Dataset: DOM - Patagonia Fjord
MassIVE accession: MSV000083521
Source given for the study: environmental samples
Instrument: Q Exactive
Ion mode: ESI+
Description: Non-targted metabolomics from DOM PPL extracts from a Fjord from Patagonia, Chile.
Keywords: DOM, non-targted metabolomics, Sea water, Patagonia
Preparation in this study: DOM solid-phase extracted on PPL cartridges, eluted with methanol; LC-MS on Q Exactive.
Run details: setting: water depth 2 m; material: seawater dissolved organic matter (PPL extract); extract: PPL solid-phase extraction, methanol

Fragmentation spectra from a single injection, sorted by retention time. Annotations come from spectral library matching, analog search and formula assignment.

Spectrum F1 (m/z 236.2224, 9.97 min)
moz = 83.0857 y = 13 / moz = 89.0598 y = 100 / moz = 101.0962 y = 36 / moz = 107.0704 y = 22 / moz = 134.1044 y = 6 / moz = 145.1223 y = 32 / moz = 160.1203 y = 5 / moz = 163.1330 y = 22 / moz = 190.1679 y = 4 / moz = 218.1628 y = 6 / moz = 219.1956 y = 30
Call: Likely formula C12H26O3 ([M+NH4]+, ion C12H30NO3+). Likely class: Organooxygen compounds.
Chance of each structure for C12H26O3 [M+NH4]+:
- 1-[2-(2-butoxyethoxy)ethoxy]butane, CCCCOCCOCCOCCCC: 50%
- other: 50%
Assigned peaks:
- 83.0857 C6H11+
- 101.0962 C6H13O+
- 107.0704 C4H11O3+
- 163.1330 C8H19O3+ (loss of C4H11N)
- 219.1956 C12H27O3+ (loss of NH3)

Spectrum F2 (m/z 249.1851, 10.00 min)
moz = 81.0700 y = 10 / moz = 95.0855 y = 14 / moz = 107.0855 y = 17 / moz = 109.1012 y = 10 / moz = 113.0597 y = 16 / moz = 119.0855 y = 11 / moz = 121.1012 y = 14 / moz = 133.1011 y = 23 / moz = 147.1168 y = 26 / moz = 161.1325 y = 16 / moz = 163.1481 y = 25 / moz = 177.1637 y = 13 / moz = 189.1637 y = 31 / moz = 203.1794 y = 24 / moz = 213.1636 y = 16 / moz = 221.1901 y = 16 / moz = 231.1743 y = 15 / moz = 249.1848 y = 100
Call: Ion formula C16H25O2+; adduct and structure open.
Assigned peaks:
- 81.0700 C6H9+
- 95.0855 C7H11+
- 107.0855 C8H11+
- 109.1012 C8H13+
- 113.0597 C6H9O2+
- 119.0855 C9H11+
- 147.1168 C11H15+
- 161.1325 C12H17+ (loss of C4H8O2)
- 163.1481 C12H19+ (loss of C4H6O2)
- 177.1637 C13H21+ (loss of C3H4O2)
- 189.1637 C14H21+ (loss of C2H4O2)
- 203.1794 C15H23+ (loss of CH2O2)
- 213.1636 C16H21+ (loss of 2 H2O)
- 221.1901 C15H25O+ (loss of CO)
- 231.1743 C16H23O+ (loss of H2O)
- 249.1848 C16H25O2+ (precursor)

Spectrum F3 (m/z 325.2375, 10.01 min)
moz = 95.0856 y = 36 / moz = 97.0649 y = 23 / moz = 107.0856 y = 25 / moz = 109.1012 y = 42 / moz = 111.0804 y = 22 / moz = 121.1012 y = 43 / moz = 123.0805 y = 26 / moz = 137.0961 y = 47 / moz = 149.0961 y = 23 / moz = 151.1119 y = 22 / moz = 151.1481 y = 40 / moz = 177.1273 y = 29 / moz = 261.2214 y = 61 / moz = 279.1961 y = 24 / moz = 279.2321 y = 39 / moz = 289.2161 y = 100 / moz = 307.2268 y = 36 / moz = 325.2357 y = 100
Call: Ion formula C19H33O4+; adduct and structure open.
Assigned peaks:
- 95.0856 C7H11+
- 97.0649 C6H9O+
- 107.0856 C8H11+
- 109.1012 C8H13+
- 111.0804 C7H11O+
- 137.0961 C9H13O+
- 151.1119 C10H15O+
- 151.1481 C11H19+
- 177.1273 C12H17O+
- 261.2214 C18H29O+ (loss of CH2O2 + H2O)
- 279.1961 C17H27O3+ (loss of C2H6O)
- 279.2321 C18H31O2+ (loss of CH2O2)
- 289.2161 C19H29O2+ (loss of 2 H2O)
- 307.2268 C19H31O3+ (loss of H2O)
- 325.2357 C19H33O4+ (precursor)

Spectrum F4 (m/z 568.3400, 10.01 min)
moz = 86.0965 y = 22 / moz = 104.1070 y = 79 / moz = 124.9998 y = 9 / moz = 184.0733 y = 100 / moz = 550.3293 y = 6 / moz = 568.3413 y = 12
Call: Lipid: LPC 22:6 (C30H50NO7P, [M+H]+).
Assigned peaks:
- 86.0965 C5H12N+
- 104.1070 C5H14NO+
- 124.9998 C2H6O4P+
- 184.0733 C5H15NO4P+
- 550.3293 C30H49NO6P+ (loss of H2O)
- 568.3413 C30H51NO7P+ (precursor)

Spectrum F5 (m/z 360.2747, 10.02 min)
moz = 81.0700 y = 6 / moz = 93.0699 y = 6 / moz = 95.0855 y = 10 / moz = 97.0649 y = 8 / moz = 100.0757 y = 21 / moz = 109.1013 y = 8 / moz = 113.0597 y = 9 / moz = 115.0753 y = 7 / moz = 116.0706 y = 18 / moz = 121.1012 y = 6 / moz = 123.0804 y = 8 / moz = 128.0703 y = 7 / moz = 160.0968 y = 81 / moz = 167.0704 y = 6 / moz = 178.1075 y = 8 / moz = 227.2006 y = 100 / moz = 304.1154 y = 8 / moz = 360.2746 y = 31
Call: Likely formula C19H37NO5 ([M+H]+, ion C19H38NO5+).
Assigned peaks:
- 81.0700 C6H9+
- 93.0699 C7H9+
- 95.0855 C7H11+
- 97.0649 C6H9O+
- 100.0757 C5H10NO+
- 109.1013 C8H13+
- 113.0597 C6H9O2+
- 115.0753 C6H11O2+
- 116.0706 C5H10NO2+
- 128.0703 C6H10NO2+
- 160.0968 C7H14NO3+
- 167.0704 C9H11O3+
- 178.1075 C7H16NO4+
- 227.2006 C14H27O2+
- 360.2746 C19H38NO5+ (precursor)

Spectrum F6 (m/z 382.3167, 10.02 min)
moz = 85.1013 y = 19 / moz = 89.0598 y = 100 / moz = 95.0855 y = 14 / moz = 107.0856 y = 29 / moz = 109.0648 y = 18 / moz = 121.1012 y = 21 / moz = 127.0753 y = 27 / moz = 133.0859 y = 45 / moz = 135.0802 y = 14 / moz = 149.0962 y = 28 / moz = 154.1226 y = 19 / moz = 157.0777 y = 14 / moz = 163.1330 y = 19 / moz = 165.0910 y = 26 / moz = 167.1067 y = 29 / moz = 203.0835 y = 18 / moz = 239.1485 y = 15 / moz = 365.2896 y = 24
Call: Likely formula C19H40O6 ([M+NH4]+, ion C19H44NO6+).
Assigned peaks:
- 85.1013 C6H13+
- 89.0598 C4H9O2+
- 95.0855 C7H11+
- 107.0856 C8H11+
- 109.0648 C7H9O+
- 127.0753 C7H11O2+
- 154.1226 C9H16NO+
- 163.1330 C8H19O3+
- 165.0910 C10H13O2+
- 167.1067 C10H15O2+
- 239.1485 C10H23O6+
- 365.2896 C19H41O6+ (loss of NH3)

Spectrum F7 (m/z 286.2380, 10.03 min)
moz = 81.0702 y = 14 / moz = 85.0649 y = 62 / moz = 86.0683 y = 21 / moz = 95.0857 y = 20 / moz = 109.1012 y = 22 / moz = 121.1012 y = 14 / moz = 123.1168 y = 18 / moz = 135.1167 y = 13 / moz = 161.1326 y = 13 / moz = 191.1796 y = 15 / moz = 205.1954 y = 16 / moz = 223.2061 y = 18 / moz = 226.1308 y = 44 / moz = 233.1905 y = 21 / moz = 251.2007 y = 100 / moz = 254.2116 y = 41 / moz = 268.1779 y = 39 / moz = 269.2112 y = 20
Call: Ion formula C16H32NO3+; adduct and structure open.
Assigned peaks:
- 81.0702 C6H9+
- 85.0649 C5H9O+
- 95.0857 C7H11+
- 109.1012 C8H13+
- 123.1168 C9H15+
- 135.1167 C10H15+
- 191.1796 C14H23+ (loss of C2H9NO3)
- 205.1954 C15H25+ (loss of CH7NO3)
- 223.2061 C15H27O+ (loss of CH5NO2)
- 233.1905 C16H25O+ (loss of 2 H2O + NH3)
- 251.2007 C16H27O2+ (loss of H2O + NH3)
- 254.2116 C15H28NO2+ (loss of CH4O)
- 269.2112 C16H29O3+ (loss of NH3)

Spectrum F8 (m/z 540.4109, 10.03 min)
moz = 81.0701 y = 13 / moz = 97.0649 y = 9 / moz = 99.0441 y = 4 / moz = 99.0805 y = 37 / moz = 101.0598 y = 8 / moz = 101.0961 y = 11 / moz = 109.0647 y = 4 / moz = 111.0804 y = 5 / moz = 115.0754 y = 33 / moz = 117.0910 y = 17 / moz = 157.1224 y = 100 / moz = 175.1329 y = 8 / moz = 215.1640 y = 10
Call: Likely formula C27H54O9 ([M+NH4]+, ion C27H58NO9+). Likely class: Organooxygen compounds.
Chance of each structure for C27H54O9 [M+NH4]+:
- C=CCOCC(C)OCC(C)OCC(C)OCC(C)OCC(C)OCC(C)OCC(C)OCC(C)O (in silico): 20%
- other: 80%
Assigned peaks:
- 81.0701 C6H9+
- 97.0649 C6H9O+
- 99.0441 C5H7O2+
- 99.0805 C6H11O+
- 101.0598 C5H9O2+
- 101.0961 C6H13O+
- 109.0647 C7H9O+
- 111.0804 C7H11O+
- 115.0754 C6H11O2+
- 117.0910 C6H13O2+
- 157.1224 C9H17O2+
- 175.1329 C9H19O3+
- 215.1640 C12H23O3+

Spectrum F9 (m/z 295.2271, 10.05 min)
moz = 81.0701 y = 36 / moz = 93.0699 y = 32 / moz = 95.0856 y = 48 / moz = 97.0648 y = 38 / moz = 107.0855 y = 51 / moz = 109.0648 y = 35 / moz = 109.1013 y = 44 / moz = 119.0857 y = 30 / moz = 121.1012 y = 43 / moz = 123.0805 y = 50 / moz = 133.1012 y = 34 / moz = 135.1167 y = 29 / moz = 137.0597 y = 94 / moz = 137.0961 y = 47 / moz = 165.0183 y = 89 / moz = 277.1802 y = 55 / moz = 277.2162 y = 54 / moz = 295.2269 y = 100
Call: Ion formula C18H31O3+; adduct and structure open.
Assigned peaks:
- 81.0701 C6H9+
- 93.0699 C7H9+
- 95.0856 C7H11+
- 97.0648 C6H9O+
- 107.0855 C8H11+
- 109.0648 C7H9O+
- 109.1013 C8H13+
- 119.0857 C9H11+
- 135.1167 C10H15+
- 137.0597 C8H9O2+
- 137.0961 C9H13O+
- 277.2162 C18H29O2+ (loss of H2O)
- 295.2269 C18H31O3+ (precursor)

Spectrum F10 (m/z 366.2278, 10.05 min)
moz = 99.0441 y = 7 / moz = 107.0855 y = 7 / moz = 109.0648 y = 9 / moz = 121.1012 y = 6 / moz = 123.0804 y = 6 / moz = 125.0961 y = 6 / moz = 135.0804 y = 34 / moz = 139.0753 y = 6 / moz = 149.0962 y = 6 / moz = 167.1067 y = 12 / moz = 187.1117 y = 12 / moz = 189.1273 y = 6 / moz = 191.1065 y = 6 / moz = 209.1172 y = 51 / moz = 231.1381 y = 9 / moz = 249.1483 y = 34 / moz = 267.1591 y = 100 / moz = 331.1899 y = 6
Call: Ion formula C20H32NO5+; adduct and structure open.
Assigned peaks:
- 99.0441 C5H7O2+
- 107.0855 C8H11+
- 109.0648 C7H9O+
- 125.0961 C8H13O+
- 139.0753 C8H11O2+
- 167.1067 C10H15O2+
- 187.1117 C13H15O+
- 189.1273 C13H17O+
- 191.1065 C12H15O2+
- 209.1172 C12H17O3+
- 231.1381 C15H19O2+
- 249.1483 C15H21O3+
- 267.1591 C15H23O4+ (loss of C5H9NO)
- 331.1899 C20H27O4+ (loss of H2O + NH3)

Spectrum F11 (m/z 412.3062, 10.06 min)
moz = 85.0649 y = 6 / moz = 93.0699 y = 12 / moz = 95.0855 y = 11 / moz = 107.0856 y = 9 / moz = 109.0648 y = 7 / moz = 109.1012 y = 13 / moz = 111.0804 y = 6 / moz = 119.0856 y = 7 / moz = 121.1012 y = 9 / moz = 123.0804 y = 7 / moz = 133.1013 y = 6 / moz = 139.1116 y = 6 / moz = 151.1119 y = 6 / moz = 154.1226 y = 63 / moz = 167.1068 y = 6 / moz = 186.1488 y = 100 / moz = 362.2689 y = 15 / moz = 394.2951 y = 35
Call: Likely formula C23H41NO5 ([M+H]+, ion C23H42NO5+).
Assigned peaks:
- 85.0649 C5H9O+
- 93.0699 C7H9+
- 95.0855 C7H11+
- 107.0856 C8H11+
- 109.0648 C7H9O+
- 109.1012 C8H13+
- 111.0804 C7H11O+
- 119.0856 C9H11+
- 139.1116 C9H15O+
- 151.1119 C10H15O+
- 154.1226 C9H16NO+
- 167.1068 C10H15O2+
- 186.1488 C10H20NO2+
- 362.2689 C22H36NO3+ (loss of CH6O2)
- 394.2951 C23H40NO4+ (loss of H2O)

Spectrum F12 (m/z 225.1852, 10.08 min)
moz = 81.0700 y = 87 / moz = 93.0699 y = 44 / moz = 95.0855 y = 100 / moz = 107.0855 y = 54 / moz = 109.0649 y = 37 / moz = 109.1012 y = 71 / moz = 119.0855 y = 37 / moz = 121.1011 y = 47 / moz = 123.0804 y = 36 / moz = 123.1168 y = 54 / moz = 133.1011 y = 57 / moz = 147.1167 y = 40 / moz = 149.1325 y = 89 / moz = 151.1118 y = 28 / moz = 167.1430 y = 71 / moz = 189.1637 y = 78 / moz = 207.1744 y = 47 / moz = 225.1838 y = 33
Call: Ion formula C14H25O2+; adduct and structure open.
Assigned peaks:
- 81.0700 C6H9+
- 93.0699 C7H9+
- 95.0855 C7H11+
- 107.0855 C8H11+
- 109.0649 C7H9O+
- 109.1012 C8H13+
- 119.0855 C9H11+
- 123.1168 C9H15+
- 147.1167 C11H15+ (loss of C3H10O2)
- 149.1325 C11H17+ (loss of C3H8O2)
- 151.1118 C10H15O+ (loss of C4H10O)
- 167.1430 C11H19O+ (loss of C3H6O)
- 189.1637 C14H21+ (loss of 2 H2O)
- 207.1744 C14H23O+ (loss of H2O)
- 225.1838 C14H25O2+ (precursor)

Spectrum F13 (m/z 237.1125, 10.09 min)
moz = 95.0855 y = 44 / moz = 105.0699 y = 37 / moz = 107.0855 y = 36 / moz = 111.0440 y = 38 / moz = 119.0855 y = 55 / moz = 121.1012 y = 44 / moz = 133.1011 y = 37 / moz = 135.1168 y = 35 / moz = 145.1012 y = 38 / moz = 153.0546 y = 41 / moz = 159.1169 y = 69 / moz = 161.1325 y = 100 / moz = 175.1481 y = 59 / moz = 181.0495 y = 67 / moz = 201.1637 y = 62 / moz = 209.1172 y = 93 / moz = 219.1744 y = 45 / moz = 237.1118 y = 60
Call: Ion formula C13H17O4+; adduct and structure open.
Assigned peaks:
- 95.0855 C7H11+
- 105.0699 C8H9+
- 107.0855 C8H11+
- 111.0440 C6H7O2+
- 119.0855 C9H11+
- 135.1168 C10H15+
- 145.1012 C11H13+ (loss of C2H4O4)
- 153.0546 C8H9O3+ (loss of C5H8O)
- 159.1169 C12H15+ (loss of CH2O4)
- 181.0495 C9H9O4+ (loss of C4H8)
- 209.1172 C12H17O3+ (loss of CO)
- 237.1118 C13H17O4+ (precursor)

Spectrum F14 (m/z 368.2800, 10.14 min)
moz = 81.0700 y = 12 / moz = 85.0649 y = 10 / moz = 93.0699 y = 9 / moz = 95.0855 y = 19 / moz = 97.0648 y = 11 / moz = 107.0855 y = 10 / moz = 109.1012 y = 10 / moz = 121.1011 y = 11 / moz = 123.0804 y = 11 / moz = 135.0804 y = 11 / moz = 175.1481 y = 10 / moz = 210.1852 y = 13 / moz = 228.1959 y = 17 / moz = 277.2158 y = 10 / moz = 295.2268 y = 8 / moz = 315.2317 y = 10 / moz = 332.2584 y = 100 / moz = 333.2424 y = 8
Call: Ion formula C21H38NO4+; adduct and structure open.
Assigned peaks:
- 81.0700 C6H9+
- 85.0649 C5H9O+
- 93.0699 C7H9+
- 95.0855 C7H11+
- 97.0648 C6H9O+
- 107.0855 C8H11+
- 109.1012 C8H13+
- 175.1481 C13H19+
- 210.1852 C13H24NO+
- 228.1959 C13H26NO2+
- 277.2158 C18H29O2+ (loss of C3H9NO2)
- 295.2268 C18H31O3+ (loss of C3H7NO)
- 315.2317 C21H31O2+ (loss of 2 H2O + NH3)
- 332.2584 C21H34NO2+ (loss of 2 H2O)
- 333.2424 C21H33O3+ (loss of H2O + NH3)

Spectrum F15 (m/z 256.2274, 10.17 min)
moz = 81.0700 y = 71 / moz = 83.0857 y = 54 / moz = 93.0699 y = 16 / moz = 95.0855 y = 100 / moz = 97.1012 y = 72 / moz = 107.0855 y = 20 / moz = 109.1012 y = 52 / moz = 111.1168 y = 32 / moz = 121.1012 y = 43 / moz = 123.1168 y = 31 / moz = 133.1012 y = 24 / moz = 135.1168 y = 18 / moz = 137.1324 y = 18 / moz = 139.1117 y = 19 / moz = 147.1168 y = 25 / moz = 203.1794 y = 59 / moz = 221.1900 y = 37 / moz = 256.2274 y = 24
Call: Ion formula C15H30NO2+; adduct and structure open.
Assigned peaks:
- 81.0700 C6H9+
- 83.0857 C6H11+
- 93.0699 C7H9+
- 95.0855 C7H11+
- 97.1012 C7H13+
- 107.0855 C8H11+
- 109.1012 C8H13+
- 111.1168 C8H15+
- 123.1168 C9H15+
- 135.1168 C10H15+
- 137.1324 C10H17+
- 139.1117 C9H15O+
- 203.1794 C15H23+ (loss of 2 H2O + NH3)
- 221.1900 C15H25O+ (loss of H2O + NH3)
- 256.2274 C15H30NO2+ (precursor)

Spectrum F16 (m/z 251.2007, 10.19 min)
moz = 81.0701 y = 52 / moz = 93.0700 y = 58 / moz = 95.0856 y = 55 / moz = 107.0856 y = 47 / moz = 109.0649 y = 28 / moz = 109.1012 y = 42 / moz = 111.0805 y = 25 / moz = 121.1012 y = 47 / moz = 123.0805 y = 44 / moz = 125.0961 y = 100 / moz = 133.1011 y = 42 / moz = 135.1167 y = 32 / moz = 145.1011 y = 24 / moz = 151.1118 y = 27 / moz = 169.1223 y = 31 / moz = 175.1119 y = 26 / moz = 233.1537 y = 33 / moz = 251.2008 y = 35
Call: Ion formula C16H27O2+; adduct and structure open.
Assigned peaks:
- 81.0701 C6H9+
- 93.0700 C7H9+
- 95.0856 C7H11+
- 107.0856 C8H11+
- 109.0649 C7H9O+
- 109.1012 C8H13+
- 111.0805 C7H11O+
- 125.0961 C8H13O+
- 135.1167 C10H15+
- 151.1118 C10H15O+
- 169.1223 C10H17O2+ (loss of C6H10)
- 251.2008 C16H27O2+ (precursor)

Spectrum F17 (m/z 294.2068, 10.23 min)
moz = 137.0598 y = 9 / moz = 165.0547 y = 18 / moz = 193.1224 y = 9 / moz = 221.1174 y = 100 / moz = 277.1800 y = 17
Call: Ion formula C17H28NO3+; adduct and structure open.
Assigned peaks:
- 137.0598 C8H9O2+
- 165.0547 C9H9O3+
- 193.1224 C12H17O2+
- 221.1174 C13H17O3+ (loss of C4H11N)
- 277.1800 C17H25O3+ (loss of NH3)

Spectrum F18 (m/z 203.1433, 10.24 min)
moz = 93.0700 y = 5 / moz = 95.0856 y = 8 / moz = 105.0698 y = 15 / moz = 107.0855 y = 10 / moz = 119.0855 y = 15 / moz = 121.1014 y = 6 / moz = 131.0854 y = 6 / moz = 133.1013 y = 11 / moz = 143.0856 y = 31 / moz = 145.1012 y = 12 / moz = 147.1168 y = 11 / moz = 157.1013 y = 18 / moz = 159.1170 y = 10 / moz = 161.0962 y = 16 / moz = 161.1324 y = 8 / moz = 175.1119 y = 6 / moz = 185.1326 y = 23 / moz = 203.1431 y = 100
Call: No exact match. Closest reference: 3-(2-methylpropyl)-3a,4,5,6-tetrahydro-2-benzofuran-1(3h)-one, CC(C)CC1OC(=O)C2=CCCCC21 ([M+H-H2O]+ 177.1274), shifted by +26.0157 (+C2H2). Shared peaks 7, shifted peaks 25. That gives C14H19O+. Suggests C2H2 more (two carbons and a double bond). The link is tentative.
Assigned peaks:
- 93.0700 C7H9+
- 95.0856 C7H11+
- 105.0698 C8H9+ (loss of C6H10O)
- 107.0855 C8H11+ (loss of C6H8O)
- 119.0855 C9H11+ (loss of C5H8O)
- 131.0854 C10H11+ (loss of C4H8O)
- 143.0856 C11H11+ (loss of C3H8O)
- 145.1012 C11H13+ (loss of C3H6O)
- 147.1168 C11H15+ (loss of C3H4O)
- 157.1013 C12H13+ (loss of C2H6O)
- 159.1170 C12H15+ (loss of C2H4O)
- 161.0962 C11H13O+ (loss of C3H6)
- 161.1324 C12H17+ (loss of C2H2O)
- 175.1119 C12H15O+ (loss of C2H4)
- 185.1326 C14H17+ (loss of H2O)
- 203.1431 C14H19O+ (precursor)

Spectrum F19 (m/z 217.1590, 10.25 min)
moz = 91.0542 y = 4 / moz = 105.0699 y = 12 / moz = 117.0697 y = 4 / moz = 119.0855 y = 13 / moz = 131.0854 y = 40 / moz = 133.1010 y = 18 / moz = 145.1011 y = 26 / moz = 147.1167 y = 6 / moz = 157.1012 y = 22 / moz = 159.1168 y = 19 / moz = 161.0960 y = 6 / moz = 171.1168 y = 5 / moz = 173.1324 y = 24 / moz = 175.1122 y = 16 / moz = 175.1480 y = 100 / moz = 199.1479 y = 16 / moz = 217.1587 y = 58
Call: Ion formula C15H21O+; adduct and structure open.
Assigned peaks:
- 91.0542 C7H7+
- 105.0699 C8H9+
- 117.0697 C9H9+
- 119.0855 C9H11+ (loss of C6H10O)
- 131.0854 C10H11+ (loss of C5H10O)
- 145.1011 C11H13+ (loss of C4H8O)
- 147.1167 C11H15+ (loss of C4H6O)
- 157.1012 C12H13+ (loss of C3H8O)
- 159.1168 C12H15+ (loss of C3H6O)
- 161.0960 C11H13O+ (loss of C4H8)
- 171.1168 C13H15+ (loss of C2H6O)
- 173.1324 C13H17+ (loss of C2H4O)
- 175.1122 C12H15O+ (loss of C3H6)
- 175.1480 C13H19+ (loss of C2H2O)
- 199.1479 C15H19+ (loss of H2O)
- 217.1587 C15H21O+ (precursor)

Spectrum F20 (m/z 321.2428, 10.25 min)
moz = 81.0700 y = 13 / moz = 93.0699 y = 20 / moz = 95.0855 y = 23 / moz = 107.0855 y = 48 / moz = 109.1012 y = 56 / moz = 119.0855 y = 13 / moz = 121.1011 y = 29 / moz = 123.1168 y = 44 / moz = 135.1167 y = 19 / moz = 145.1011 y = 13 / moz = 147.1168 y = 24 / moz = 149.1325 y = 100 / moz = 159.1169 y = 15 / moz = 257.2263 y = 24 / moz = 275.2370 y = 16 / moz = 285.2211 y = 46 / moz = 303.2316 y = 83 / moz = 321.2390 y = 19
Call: Likely formula C20H32O3 ([M+H]+, ion C20H33O3+).
Assigned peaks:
- 81.0700 C6H9+
- 93.0699 C7H9+
- 95.0855 C7H11+
- 107.0855 C8H11+
- 109.1012 C8H13+
- 119.0855 C9H11+
- 123.1168 C9H15+
- 135.1167 C10H15+
- 145.1011 C11H13+
- 147.1168 C11H15+
- 149.1325 C11H17+
- 159.1169 C12H15+
- 257.2263 C19H29+ (loss of CH2O2 + H2O)
- 275.2370 C19H31O+ (loss of CH2O2)
- 285.2211 C20H29O+ (loss of 2 H2O)
- 303.2316 C20H31O2+ (loss of H2O)
- 321.2390 C20H33O3+ (precursor)

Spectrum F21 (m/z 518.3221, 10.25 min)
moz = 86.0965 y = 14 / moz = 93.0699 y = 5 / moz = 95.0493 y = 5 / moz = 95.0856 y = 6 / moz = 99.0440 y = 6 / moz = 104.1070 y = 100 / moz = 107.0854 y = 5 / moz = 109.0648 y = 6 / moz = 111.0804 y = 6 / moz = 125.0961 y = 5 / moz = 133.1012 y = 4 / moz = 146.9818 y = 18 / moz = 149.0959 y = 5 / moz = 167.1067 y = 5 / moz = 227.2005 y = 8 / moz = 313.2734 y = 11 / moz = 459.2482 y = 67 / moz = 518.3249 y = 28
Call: [M+Na]+ of C24H50NO7P. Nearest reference: LPC 16:0; the fit is partial.
Assigned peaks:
- 86.0965 C5H12N+
- 95.0856 C7H11+
- 104.1070 C5H14NO+
- 146.9818 C2H5NaO4P+
- 313.2734 C19H37O3+
- 459.2482 C21H41NaO7P+ (loss of C3H9N)
- 518.3249 C24H50NNaO7P+ (precursor)

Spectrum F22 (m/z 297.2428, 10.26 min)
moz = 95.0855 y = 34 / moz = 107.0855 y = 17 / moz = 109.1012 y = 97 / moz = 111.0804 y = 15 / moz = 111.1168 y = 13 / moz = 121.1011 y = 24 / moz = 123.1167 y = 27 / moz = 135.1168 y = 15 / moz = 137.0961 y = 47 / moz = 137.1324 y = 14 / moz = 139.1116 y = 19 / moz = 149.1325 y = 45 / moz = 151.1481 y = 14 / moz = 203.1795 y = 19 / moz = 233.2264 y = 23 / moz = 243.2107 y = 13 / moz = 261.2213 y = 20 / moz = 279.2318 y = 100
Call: Ion formula C18H33O3+; adduct and structure open.
Assigned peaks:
- 95.0855 C7H11+
- 107.0855 C8H11+
- 109.1012 C8H13+
- 111.0804 C7H11O+
- 111.1168 C8H15+
- 123.1167 C9H15+
- 135.1168 C10H15+
- 137.0961 C9H13O+
- 137.1324 C10H17+
- 139.1116 C9H15O+
- 149.1325 C11H17+
- 151.1481 C11H19+
- 203.1795 C15H23+ (loss of C3H10O3)
- 233.2264 C17H29+ (loss of CH2O2 + H2O)
- 243.2107 C18H27+ (loss of 3 H2O)
- 261.2213 C18H29O+ (loss of 2 H2O)
- 279.2318 C18H31O2+ (loss of H2O)

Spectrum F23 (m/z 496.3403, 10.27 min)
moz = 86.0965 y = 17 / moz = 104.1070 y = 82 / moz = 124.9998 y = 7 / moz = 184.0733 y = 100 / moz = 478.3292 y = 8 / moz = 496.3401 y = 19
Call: Level 3: LPC 16:0 | C24H50NO7P | [M+H]+.
Assigned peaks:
- 86.0965 C5H12N+
- 104.1070 C5H14NO+
- 124.9998 C2H6O4P+
- 184.0733 C5H15NO4P+
- 478.3292 C24H49NO6P+ (loss of H2O)
- 496.3401 C24H51NO7P+ (precursor)

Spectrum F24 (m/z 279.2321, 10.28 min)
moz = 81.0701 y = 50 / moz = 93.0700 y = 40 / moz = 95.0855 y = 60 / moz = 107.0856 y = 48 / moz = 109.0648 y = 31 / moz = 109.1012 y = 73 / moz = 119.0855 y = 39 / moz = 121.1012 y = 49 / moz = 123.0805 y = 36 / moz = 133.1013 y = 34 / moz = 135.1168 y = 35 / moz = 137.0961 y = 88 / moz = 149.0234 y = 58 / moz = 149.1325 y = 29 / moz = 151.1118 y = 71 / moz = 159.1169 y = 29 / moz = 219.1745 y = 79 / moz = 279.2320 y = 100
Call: Ion formula C18H31O2+; adduct and structure open.
Assigned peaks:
- 81.0701 C6H9+
- 93.0700 C7H9+
- 95.0855 C7H11+
- 107.0856 C8H11+
- 109.0648 C7H9O+
- 109.1012 C8H13+
- 119.0855 C9H11+
- 135.1168 C10H15+
- 137.0961 C9H13O+
- 149.1325 C11H17+
- 151.1118 C10H15O+
- 219.1745 C15H23O+ (loss of C3H8O)
- 279.2320 C18H31O2+ (precursor)

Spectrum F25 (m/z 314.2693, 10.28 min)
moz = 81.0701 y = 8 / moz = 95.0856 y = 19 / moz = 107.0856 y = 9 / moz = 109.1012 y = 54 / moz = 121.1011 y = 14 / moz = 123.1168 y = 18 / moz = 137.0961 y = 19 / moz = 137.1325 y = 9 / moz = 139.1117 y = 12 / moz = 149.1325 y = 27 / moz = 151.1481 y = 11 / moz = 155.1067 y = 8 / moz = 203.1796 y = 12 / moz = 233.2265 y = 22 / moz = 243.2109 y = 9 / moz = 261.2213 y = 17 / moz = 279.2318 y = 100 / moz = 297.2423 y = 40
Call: Ion formula C18H36NO3+; adduct and structure open.
Assigned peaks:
- 81.0701 C6H9+
- 95.0856 C7H11+
- 107.0856 C8H11+
- 109.1012 C8H13+
- 123.1168 C9H15+
- 137.0961 C9H13O+
- 137.1325 C10H17+
- 139.1117 C9H15O+
- 149.1325 C11H17+
- 151.1481 C11H19+
- 155.1067 C9H15O2+
- 203.1796 C15H23+
- 233.2265 C17H29+ (loss of CH7NO3)
- 243.2109 C18H27+ (loss of H9NO3)
- 261.2213 C18H29O+ (loss of 2 H2O + NH3)
- 279.2318 C18H31O2+ (loss of H2O + NH3)
- 297.2423 C18H33O3+ (loss of NH3)

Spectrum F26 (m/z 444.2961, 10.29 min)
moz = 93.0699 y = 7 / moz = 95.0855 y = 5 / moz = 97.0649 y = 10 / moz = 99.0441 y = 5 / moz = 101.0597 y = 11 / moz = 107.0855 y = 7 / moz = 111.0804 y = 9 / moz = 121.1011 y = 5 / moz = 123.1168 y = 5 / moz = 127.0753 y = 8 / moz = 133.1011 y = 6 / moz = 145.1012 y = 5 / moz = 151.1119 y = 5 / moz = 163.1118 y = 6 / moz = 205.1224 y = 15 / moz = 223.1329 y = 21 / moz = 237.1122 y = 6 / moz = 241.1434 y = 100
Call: Ion formula C23H42NO7+; adduct and structure open.
Assigned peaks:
- 93.0699 C7H9+
- 95.0855 C7H11+
- 97.0649 C6H9O+
- 99.0441 C5H7O2+
- 101.0597 C5H9O2+
- 107.0855 C8H11+
- 111.0804 C7H11O+
- 123.1168 C9H15+
- 127.0753 C7H11O2+
- 145.1012 C11H13+
- 151.1119 C10H15O+
- 163.1118 C11H15O+
- 205.1224 C13H17O2+
- 223.1329 C13H19O3+
- 237.1122 C13H17O4+
- 241.1434 C13H21O4+

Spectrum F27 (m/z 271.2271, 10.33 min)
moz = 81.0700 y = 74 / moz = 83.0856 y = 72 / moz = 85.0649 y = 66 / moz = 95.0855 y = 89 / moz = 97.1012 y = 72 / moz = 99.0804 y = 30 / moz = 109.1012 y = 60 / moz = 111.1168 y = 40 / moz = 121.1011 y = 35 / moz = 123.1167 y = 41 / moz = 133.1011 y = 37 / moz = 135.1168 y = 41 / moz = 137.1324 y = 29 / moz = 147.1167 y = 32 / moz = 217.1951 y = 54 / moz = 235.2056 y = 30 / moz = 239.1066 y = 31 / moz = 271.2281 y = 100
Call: Likely formula C16H30O3 ([M+H]+, ion C16H31O3+).
Assigned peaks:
- 81.0700 C6H9+
- 83.0856 C6H11+
- 85.0649 C5H9O+
- 95.0855 C7H11+
- 97.1012 C7H13+
- 99.0804 C6H11O+
- 109.1012 C8H13+
- 111.1168 C8H15+
- 123.1167 C9H15+
- 135.1168 C10H15+
- 137.1324 C10H17+
- 147.1167 C11H15+
- 217.1951 C16H25+ (loss of 3 H2O)
- 235.2056 C16H27O+ (loss of 2 H2O)
- 271.2281 C16H31O3+ (precursor)

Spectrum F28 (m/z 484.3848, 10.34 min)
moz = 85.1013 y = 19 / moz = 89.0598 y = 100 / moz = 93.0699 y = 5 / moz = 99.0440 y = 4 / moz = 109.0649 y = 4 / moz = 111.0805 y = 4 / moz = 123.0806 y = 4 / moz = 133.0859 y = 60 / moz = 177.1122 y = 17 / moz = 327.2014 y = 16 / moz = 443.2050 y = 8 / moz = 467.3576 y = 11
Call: Likely formula C24H50O8 ([M+NH4]+, ion C24H54NO8+). Likely class: Organooxygen compounds.
Chance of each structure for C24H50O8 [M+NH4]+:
- CCCCCCCCCCOCCOCCOCCOCCOCCOCCOCCO: 50%
- other: 50%
Assigned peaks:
- 85.1013 C6H13+
- 89.0598 C4H9O2+
- 93.0699 C7H9+
- 99.0440 C5H7O2+
- 109.0649 C7H9O+
- 111.0805 C7H11O+
- 177.1122 C8H17O4+
- 327.2014 C14H31O8+
- 467.3576 C24H51O8+ (loss of NH3)

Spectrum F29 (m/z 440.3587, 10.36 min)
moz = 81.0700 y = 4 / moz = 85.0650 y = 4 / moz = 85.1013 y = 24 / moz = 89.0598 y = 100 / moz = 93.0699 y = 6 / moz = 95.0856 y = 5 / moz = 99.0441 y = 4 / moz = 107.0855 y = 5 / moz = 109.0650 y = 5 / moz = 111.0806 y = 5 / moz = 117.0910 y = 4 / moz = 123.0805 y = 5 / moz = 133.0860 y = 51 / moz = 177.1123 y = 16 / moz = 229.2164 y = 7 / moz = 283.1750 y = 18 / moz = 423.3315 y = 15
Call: Likely formula C22H46O7 ([M+NH4]+, ion C22H50NO7+). Likely class: Organooxygen compounds.
Chance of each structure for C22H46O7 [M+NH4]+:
- CCCCCCCCCCOCCOCCOCCOCCOCCOCCO: 45%
- CC(C)CCCCCCCOCCOCCOCCOCCOCCOCCO: 6%
- other: 49%
Assigned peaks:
- 81.0700 C6H9+
- 85.0650 C5H9O+
- 85.1013 C6H13+
- 89.0598 C4H9O2+
- 93.0699 C7H9+
- 95.0856 C7H11+
- 99.0441 C5H7O2+
- 107.0855 C8H11+
- 109.0650 C7H9O+
- 111.0806 C7H11O+
- 117.0910 C6H13O2+
- 177.1123 C8H17O4+
- 229.2164 C14H29O2+
- 283.1750 C12H27O7+
- 423.3315 C22H47O7+ (loss of NH3)
